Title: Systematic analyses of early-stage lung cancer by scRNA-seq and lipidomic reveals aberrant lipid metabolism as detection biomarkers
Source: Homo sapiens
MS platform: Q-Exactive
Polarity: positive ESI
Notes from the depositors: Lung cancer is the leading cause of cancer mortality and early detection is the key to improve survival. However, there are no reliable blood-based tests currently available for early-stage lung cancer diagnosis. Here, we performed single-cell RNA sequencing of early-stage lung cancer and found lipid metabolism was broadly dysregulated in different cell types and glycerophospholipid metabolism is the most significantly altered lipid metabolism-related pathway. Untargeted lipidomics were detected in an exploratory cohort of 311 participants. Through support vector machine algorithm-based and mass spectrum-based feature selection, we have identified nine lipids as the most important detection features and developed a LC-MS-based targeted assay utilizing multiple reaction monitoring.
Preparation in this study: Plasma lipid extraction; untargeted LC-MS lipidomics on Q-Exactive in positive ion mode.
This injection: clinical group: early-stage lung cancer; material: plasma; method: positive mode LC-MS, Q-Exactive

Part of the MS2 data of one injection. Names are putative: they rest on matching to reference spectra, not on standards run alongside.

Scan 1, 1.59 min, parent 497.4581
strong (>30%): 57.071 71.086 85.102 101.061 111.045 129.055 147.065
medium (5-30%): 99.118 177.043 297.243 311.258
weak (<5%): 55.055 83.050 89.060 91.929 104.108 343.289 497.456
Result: Composition C31H61O4+; not identified further. Likely class: Fatty Acyls. Estimated probability 0.99.
Assigned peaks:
  57.071 C4H9+
  71.086 C5H11+
  83.050 C5H7O+
  85.102 C6H13+
  99.118 C7H15+
  101.061 C5H9O2+
  111.045 C6H7O2+
  129.055 C6H9O3+
  147.065 C6H11O4+
  297.243 C18H33O3+
  311.258 C19H35O3+
  497.456 C31H61O4+ (precursor)

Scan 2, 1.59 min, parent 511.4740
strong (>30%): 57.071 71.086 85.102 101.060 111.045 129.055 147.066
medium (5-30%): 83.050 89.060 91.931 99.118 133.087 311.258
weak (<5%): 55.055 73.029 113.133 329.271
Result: Composition C32H63O4+; not identified further. Likely class: Fatty Acyls. Estimated probability 0.99.
Assigned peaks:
  57.071 C4H9+
  71.086 C5H11+
  73.029 C3H5O2+
  83.050 C5H7O+
  85.102 C6H13+
  99.118 C7H15+
  101.060 C5H9O2+
  111.045 C6H7O2+
  113.133 C8H17+
  129.055 C6H9O3+
  147.066 C6H11O4+
  311.258 C19H35O3+

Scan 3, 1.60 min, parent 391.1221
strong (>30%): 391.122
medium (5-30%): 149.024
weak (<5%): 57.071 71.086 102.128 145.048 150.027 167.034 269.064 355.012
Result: Ion C14H24NaO11+, likely [M+Na]+ of C14H24O11; structure open. Another ion of the same compound would help confirm this. Estimated probability 0.92.
Assigned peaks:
  57.071 C4H9+
  71.086 C5H11+
  145.048 C4H10NaO4+
  149.024 C8H5O3+
  167.034 C8H7O4+
  269.064 C10H14NaO7+
  391.122 C14H24NaO11+ (precursor)

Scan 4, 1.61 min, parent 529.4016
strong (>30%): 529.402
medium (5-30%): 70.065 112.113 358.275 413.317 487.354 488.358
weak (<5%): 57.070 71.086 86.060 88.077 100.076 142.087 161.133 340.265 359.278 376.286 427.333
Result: C32H53N2O4, seen as [M]+. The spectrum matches Rocuronium, O(C(C)=O)C1C([N+]2(CC=C)CCCC2)CC2C3CCC4CC(O)C(N5CCOCC5)CC4(C)C3CCC21C (MSI level 2). (Steroids and steroid derivatives).
Assigned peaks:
  70.065 C4H8N+ pyrrolinium (proline/pyrrolidine immonium)
  86.060 C4H8NO+
  88.077 C4H10NO+
  100.076 C5H10NO+ methylene-morpholinium
  112.113 C7H14N+
  142.087 C7H12NO2+
  161.133 C12H17+
  340.265 C23H34NO+
  358.275 C23H36NO2+
  376.286 C23H38NO3+
  413.317 C26H41N2O2+
  427.333 C27H43N2O2+
  487.354 C29H47N2O4+
  529.402 C32H53N2O4+ (precursor)

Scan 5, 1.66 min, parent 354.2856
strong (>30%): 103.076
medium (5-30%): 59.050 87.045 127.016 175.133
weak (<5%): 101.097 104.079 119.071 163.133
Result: Ion C17H40NO6+, likely [M+NH4]+ of C17H36O6; structure open. Likely class: Organooxygen compounds. Estimated probability 0.94.
Assigned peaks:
  59.050 C3H7O+
  87.045 C4H7O2+
  103.076 C5H11O2+
  175.133 C9H19O3+
Candidates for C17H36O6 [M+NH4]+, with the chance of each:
  0.42 CCCCOCCOCCOCOCCOCCOCCCC
  0.58 not listed

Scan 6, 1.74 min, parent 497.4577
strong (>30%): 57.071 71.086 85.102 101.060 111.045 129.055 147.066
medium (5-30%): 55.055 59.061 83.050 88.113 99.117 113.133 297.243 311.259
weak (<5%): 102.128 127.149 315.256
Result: Composition C31H61O4+; not identified further. Likely class: Fatty Acyls. Estimated probability 0.99.
Assigned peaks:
  55.055 C4H7+
  57.071 C4H9+
  71.086 C5H11+
  83.050 C5H7O+
  85.102 C6H13+
  99.117 C7H15+
  101.060 C5H9O2+
  111.045 C6H7O2+
  113.133 C8H17+
  127.149 C9H19+
  129.055 C6H9O3+
  147.066 C6H11O4+
  297.243 C18H33O3+
  311.259 C19H35O3+
  315.256 C18H35O4+

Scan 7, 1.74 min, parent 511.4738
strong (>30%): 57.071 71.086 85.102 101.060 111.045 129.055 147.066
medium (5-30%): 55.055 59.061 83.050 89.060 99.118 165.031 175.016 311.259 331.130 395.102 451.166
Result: Composition C32H63O4+; not identified further. Likely class: Fatty Acyls. Estimated probability 0.99.
Assigned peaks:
  55.055 C4H7+
  57.071 C4H9+
  71.086 C5H11+
  83.050 C5H7O+
  85.102 C6H13+
  99.118 C7H15+
  101.060 C5H9O2+
  111.045 C6H7O2+
  129.055 C6H9O3+
  147.066 C6H11O4+
  311.259 C19H35O3+

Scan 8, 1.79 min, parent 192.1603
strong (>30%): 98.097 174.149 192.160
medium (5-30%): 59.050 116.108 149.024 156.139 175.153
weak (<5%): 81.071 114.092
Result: Triisopropanolamine, C9H21NO3, [M+H]+, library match (level 2). SMILES CC(O)CN(CC(C)O)CC(C)O Stereochemistry is not determined.
Assigned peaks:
  59.050 C3H7O+
  81.071 C6H9+
  98.097 C6H12N+
  114.092 C6H12NO+
  116.108 C6H14NO+
  156.139 C9H18NO+
  174.149 C9H20NO2+
  192.160 C9H22NO3+ (precursor)

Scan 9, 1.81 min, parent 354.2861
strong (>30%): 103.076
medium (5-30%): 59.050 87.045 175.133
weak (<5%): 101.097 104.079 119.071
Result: Ion C17H40NO6+, likely [M+NH4]+ of C17H36O6; structure open. Likely class: Organooxygen compounds. Estimated probability 0.95.
Assigned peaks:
  59.050 C3H7O+
  87.045 C4H7O2+
  103.076 C5H11O2+
  175.133 C9H19O3+
Candidates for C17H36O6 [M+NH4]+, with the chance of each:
  0.42 CCCCOCCOCCOCOCCOCCOCCCC
  0.58 not listed

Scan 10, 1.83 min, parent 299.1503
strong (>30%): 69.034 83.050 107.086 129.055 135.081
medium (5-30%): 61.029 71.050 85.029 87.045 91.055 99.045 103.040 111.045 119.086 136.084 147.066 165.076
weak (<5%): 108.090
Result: Ion C15H23O6+, likely [M+H]+ of C15H22O6; structure open. Estimated probability 0.98.
Assigned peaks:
  61.029 C2H5O2+
  69.034 C4H5O+
  71.050 C4H7O+
  83.050 C5H7O+
  85.029 C4H5O2+
  87.045 C4H7O2+
  91.055 C7H7+
  99.045 C5H7O2+
  103.040 C4H7O3+
  107.086 C8H11+
  111.045 C6H7O2+
  119.086 C9H11+
  129.055 C6H9O3+
  135.081 C9H11O+
  147.066 C6H11O4+
  165.076 C6H13O5+
Candidates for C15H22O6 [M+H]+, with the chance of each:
  0.14 Cc1ccc(C2OCC(O)C(C(O)C(O)CO)O2)cc1C
  0.11 Cc1ccc(C2OC(CO)C(O)C(C(O)CO)O2)cc1C
  0.05 Cc1ccc(C2OCC(O)C(C(O)C(O)CO)O2)c(C)c1
  0.70 not listed

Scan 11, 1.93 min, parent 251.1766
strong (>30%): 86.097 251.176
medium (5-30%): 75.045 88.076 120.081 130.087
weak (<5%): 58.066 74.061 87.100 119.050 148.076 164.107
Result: Neutral formula C14H22N2O2 ([M+H]+); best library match Lidocaine-N-Oxide, SMILES c1cc(C)c(NC(=O)C[N+]([O-])(CC)CC)c(C)c1. Class: Organic acids and derivatives / Carboxylic acids and derivatives.
Assigned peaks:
  58.066 C3H8N+
  74.061 C3H8NO+
  86.097 C5H12N+
  88.076 C4H10NO+
  120.081 C8H10N+
  130.087 C6H12NO2+
  148.076 C9H10NO+
  164.107 C10H14NO+
  251.176 C14H23N2O2+ (precursor)

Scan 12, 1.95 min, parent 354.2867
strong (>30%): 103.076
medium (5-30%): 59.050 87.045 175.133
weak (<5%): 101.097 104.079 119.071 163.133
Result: Ion C17H40NO6+, likely [M+NH4]+ of C17H36O6; structure open. Likely class: Organooxygen compounds. Estimated probability 0.95.
Assigned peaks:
  59.050 C3H7O+
  87.045 C4H7O2+
  103.076 C5H11O2+
  119.071 C5H11O3+
  175.133 C9H19O3+
Candidates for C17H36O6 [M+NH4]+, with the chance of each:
  0.42 CCCCOCCOCCOCOCCOCCOCCCC
  0.58 not listed

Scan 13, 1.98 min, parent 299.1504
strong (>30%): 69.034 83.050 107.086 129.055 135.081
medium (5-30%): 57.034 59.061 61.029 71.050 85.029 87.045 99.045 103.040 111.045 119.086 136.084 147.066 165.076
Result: Ion C15H23O6+, likely [M+H]+ of C15H22O6; structure open. Estimated probability 0.93.
Assigned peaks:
  57.034 C3H5O+
  61.029 C2H5O2+
  69.034 C4H5O+
  71.050 C4H7O+
  83.050 C5H7O+
  85.029 C4H5O2+
  87.045 C4H7O2+
  99.045 C5H7O2+
  103.040 C4H7O3+
  107.086 C8H11+
  111.045 C6H7O2+
  119.086 C9H11+
  129.055 C6H9O3+
  135.081 C9H11O+
  147.066 C6H11O4+
  165.076 C6H13O5+
Candidates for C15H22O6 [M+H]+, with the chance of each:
  0.12 Cc1ccc(C2OC(CO)C(O)C(C(O)CO)O2)cc1C
  0.88 not listed

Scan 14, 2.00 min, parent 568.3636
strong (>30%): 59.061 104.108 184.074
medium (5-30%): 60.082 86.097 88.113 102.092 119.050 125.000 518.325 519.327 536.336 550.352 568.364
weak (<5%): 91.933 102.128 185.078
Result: Ion C27H55NO9P+, likely [M+H]+ of C27H54NO9P; structure open. Likely class: Glycerophospholipids. Estimated probability 0.99.
Assigned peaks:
  60.082 C3H10N+
  86.097 C5H12N+
  88.113 C5H14N+
  102.092 C5H12NO+
  102.128 C6H16N+
  104.108 C5H14NO+
  119.050 C8H7O+
  125.000 C2H6O4P+
  518.325 C26H49NO7P+
  536.336 C26H51NO8P+
  550.352 C27H53NO8P+
  568.364 C27H55NO9P+ (precursor)
Candidates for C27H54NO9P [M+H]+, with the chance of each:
  0.14 COC(=O)CCCCCCCCCCCCCCCCC(=O)OCC(O)COP(=O)([O-])OCC[N+](C)(C)C (in silico)
  0.86 not listed

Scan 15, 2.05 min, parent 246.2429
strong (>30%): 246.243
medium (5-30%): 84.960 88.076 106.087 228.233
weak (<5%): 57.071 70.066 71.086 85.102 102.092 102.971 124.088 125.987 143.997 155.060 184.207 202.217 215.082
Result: Composition C14H32NO2+; not identified further. Estimated probability 1.00.
Assigned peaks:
  57.071 C4H9+
  71.086 C5H11+
  85.102 C6H13+
  184.207 C12H26N+
  202.217 C12H28NO+
  228.233 C14H30NO+
  246.243 C14H32NO2+ (precursor)

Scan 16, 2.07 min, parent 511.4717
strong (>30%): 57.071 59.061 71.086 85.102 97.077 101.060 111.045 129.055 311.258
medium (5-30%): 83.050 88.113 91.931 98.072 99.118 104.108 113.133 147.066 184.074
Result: Composition C32H63O4+; not identified further. Likely class: Fatty Acyls. Estimated probability 0.98.
Assigned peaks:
  57.071 C4H9+
  71.086 C5H11+
  83.050 C5H7O+
  85.102 C6H13+
  99.118 C7H15+
  101.060 C5H9O2+
  111.045 C6H7O2+
  113.133 C8H17+
  129.055 C6H9O3+
  147.066 C6H11O4+
  311.258 C19H35O3+

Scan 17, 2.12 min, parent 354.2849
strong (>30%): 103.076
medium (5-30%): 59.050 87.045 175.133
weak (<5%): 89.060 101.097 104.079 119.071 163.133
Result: Ion C17H40NO6+, likely [M+NH4]+ of C17H36O6; structure open. Likely class: Organooxygen compounds. Estimated probability 0.95.
Assigned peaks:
  59.050 C3H7O+
  87.045 C4H7O2+
  103.076 C5H11O2+
  175.133 C9H19O3+
Candidates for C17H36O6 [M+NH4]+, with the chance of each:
  0.42 CCCCOCCOCCOCOCCOCCOCCCC
  0.58 not listed

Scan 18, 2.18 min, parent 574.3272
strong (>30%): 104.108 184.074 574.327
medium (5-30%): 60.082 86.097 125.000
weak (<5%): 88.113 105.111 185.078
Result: Composition C26H54ClNO8P+; not identified further. Likely class: Glycerophospholipids. Estimated probability 0.90.
Assigned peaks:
  60.082 C3H10N+
  86.097 C5H12N+
  104.108 C5H14NO+
  574.327 C26H54ClNO8P+ (precursor)
Candidates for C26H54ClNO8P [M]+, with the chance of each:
  0.14 CCCCCCCCC(O)C(Cl)CCCCCCCC(=O)OC(CO)CO[P+]([O-])(O)OCC[N+](C)(C)C
  0.86 not listed

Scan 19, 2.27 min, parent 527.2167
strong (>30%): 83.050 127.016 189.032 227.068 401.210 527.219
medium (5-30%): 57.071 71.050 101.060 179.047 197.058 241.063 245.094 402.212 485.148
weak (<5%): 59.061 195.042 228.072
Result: Ion C22H41O10P2+, likely [M+H]+ of C22H40O10P2; structure open. Estimated probability 0.91.
Assigned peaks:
  57.071 C4H9+
  71.050 C4H7O+
  83.050 C5H7O+
  101.060 C5H9O2+
  127.016 C2H8O4P+
  179.047 C6H12O4P+
  189.032 C7H10O4P+
  195.042 C6H12O5P+
  197.058 C6H14O5P+
  227.068 C7H16O6P+
  241.063 C11H14O4P+
  245.094 C11H18O4P+
  401.210 C20H34O6P+
  527.219 C22H41O10P2+ (precursor)
Candidates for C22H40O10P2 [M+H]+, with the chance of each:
  0.13 COP(=O)(OC)OCC(CO)(CO)COP(=O)(OC)Oc1ccc(C(C)(C)C)cc1C(C)(C)C (in silico)
  0.04 COP(=O)(OC)OCC(CO)(CO)COP(=O)(OC)Oc1c(C(C)(C)C)cccc1C(C)(C)C (in silico)
  0.83 not listed

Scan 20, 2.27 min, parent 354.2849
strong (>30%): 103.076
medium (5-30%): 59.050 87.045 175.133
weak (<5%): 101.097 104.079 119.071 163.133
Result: Ion C17H40NO6+, likely [M+NH4]+ of C17H36O6; structure open. Likely class: Organooxygen compounds. Estimated probability 0.95.
Assigned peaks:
  59.050 C3H7O+
  87.045 C4H7O2+
  103.076 C5H11O2+
  175.133 C9H19O3+
Candidates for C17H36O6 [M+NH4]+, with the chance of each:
  0.42 CCCCOCCOCCOCOCCOCCOCCCC
  0.58 not listed

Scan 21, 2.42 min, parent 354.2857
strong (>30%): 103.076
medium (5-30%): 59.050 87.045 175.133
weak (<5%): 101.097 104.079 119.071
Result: Ion C17H40NO6+, likely [M+NH4]+ of C17H36O6; structure open. Likely class: Organooxygen compounds. Estimated probability 0.95.
Assigned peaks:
  59.050 C3H7O+
  87.045 C4H7O2+
  103.076 C5H11O2+
  175.133 C9H19O3+
Candidates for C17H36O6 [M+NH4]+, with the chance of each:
  0.42 CCCCOCCOCCOCOCCOCCOCCCC
  0.58 not listed

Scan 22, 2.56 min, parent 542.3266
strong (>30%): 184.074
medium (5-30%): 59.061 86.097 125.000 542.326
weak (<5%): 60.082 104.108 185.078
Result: Fragments are those of a lysophosphatidylcholine. Mass fits LPC 20:5, C28H48NO7P, as [M+H]+.
Assigned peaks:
  86.097 C5H12N+
  125.000 C2H6O4P+
  542.326 C28H49NO7P+ (precursor)

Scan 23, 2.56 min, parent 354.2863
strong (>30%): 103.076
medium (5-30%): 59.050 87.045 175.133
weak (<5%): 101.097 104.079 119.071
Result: Ion C17H40NO6+, likely [M+NH4]+ of C17H36O6; structure open. Likely class: Organooxygen compounds. Estimated probability 0.95.
Assigned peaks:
  59.050 C3H7O+
  87.045 C4H7O2+
  103.076 C5H11O2+
  175.133 C9H19O3+
Candidates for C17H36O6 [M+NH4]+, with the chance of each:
  0.42 CCCCOCCOCCOCOCCOCCOCCCC
  0.58 not listed

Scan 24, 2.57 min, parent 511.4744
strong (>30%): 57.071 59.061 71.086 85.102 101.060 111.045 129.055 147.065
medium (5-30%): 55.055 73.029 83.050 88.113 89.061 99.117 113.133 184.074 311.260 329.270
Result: Composition C32H63O4+; not identified further. Likely class: Fatty Acyls. Estimated probability 0.98.
Assigned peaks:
  55.055 C4H7+
  57.071 C4H9+
  71.086 C5H11+
  73.029 C3H5O2+
  83.050 C5H7O+
  85.102 C6H13+
  99.117 C7H15+
  101.060 C5H9O2+
  111.045 C6H7O2+
  113.133 C8H17+
  129.055 C6H9O3+
  147.065 C6H11O4+
  311.260 C19H35O3+
  329.270 C19H37O4+

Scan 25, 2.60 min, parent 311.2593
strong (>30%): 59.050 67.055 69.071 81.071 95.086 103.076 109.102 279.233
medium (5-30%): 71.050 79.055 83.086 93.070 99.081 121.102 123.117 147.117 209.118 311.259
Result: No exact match. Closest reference: FA 18:2 ([M+H]+ 281.2475), shifted by +30.0106 (+CH2O). Ion C19H35O3+, neutral C19H34O3. Treat the relationship as a lead only. Co-elutes with 24, which gives this ion as a fragment: possibly formed in the source.
Assigned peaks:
  59.050 C3H7O+
  67.055 C5H7+
  69.071 C5H9+
  71.050 C4H7O+
  79.055 C6H7+
  81.071 C6H9+
  83.086 C6H11+
  93.070 C7H9+
  95.086 C7H11+
  99.081 C6H11O+
  103.076 C5H11O2+
  109.102 C8H13+
  121.102 C9H13+
  123.117 C9H15+
  147.117 C11H15+
  311.259 C19H35O3+ (precursor)

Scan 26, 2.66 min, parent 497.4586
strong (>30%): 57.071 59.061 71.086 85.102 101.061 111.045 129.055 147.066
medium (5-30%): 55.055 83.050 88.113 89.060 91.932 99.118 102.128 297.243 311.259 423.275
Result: Composition C31H61O4+; not identified further. Likely class: Fatty Acyls. Estimated probability 0.98.
Assigned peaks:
  55.055 C4H7+
  57.071 C4H9+
  71.086 C5H11+
  83.050 C5H7O+
  85.102 C6H13+
  99.118 C7H15+
  101.061 C5H9O2+
  111.045 C6H7O2+
  129.055 C6H9O3+
  147.066 C6H11O4+
  297.243 C18H33O3+
  311.259 C19H35O3+

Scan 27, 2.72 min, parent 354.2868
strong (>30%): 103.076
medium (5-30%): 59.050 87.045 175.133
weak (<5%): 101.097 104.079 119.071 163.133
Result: Ion C17H40NO6+, likely [M+NH4]+ of C17H36O6; structure open. Likely class: Organooxygen compounds. Estimated probability 0.95.
Assigned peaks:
  59.050 C3H7O+
  87.045 C4H7O2+
  103.076 C5H11O2+
  175.133 C9H19O3+
Candidates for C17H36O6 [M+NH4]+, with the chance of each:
  0.42 CCCCOCCOCCOCOCCOCCOCCCC
  0.58 not listed

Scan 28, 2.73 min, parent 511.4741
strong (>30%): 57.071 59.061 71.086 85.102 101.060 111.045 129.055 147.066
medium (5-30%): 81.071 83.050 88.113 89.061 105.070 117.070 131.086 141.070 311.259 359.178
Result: Composition C32H63O4+; not identified further. Likely class: Fatty Acyls. Estimated probability 0.98.
Assigned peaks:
  57.071 C4H9+
  71.086 C5H11+
  81.071 C6H9+
  83.050 C5H7O+
  85.102 C6H13+
  101.060 C5H9O2+
  105.070 C8H9+
  111.045 C6H7O2+
  117.070 C9H9+
  129.055 C6H9O3+
  131.086 C10H11+
  147.066 C6H11O4+
  311.259 C19H35O3+

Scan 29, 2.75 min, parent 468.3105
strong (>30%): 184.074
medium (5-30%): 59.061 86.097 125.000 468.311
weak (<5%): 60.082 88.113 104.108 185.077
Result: lysophosphatidylcholine; LPC 14:0; C22H46NO7P; [M+H]+.
Assigned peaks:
  86.097 C5H12N+
  104.108 C5H14NO+
  125.000 C2H6O4P+
  468.311 C22H47NO7P+ (precursor)
